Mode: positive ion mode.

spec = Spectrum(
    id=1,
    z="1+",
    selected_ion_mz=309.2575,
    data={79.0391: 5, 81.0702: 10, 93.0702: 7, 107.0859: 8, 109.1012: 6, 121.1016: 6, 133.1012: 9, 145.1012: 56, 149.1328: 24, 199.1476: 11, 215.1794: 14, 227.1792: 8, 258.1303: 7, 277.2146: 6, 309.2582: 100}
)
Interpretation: Tentative composition C23H33+. Possibly formed in the source. RT 384 s.
Peak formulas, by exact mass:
309.2582 C23H33+ precursor
227.1792 C17H23+
215.1794 C16H23+
199.1476 C15H19+
149.1328 C11H17+
145.1012 C11H13+
133.1012 C10H13+
121.1016 C9H13+
109.1012 C8H13+
107.0859 C8H11+
93.0702 C7H9+
81.0702 C6H9+

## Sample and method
Source: Mus musculus
Instrument: Q Exactive
Social defeat: SHC
Material: feces
Strain: C57BL/6N
Time: day 62
Setting: normal light:dark cycle
Latitude and longitude as deposited: 40.10 N, 107.25 W
Treatment: vehicle (borate-buffered saline)
Method: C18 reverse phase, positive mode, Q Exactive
Project: ONR Primary - Stool
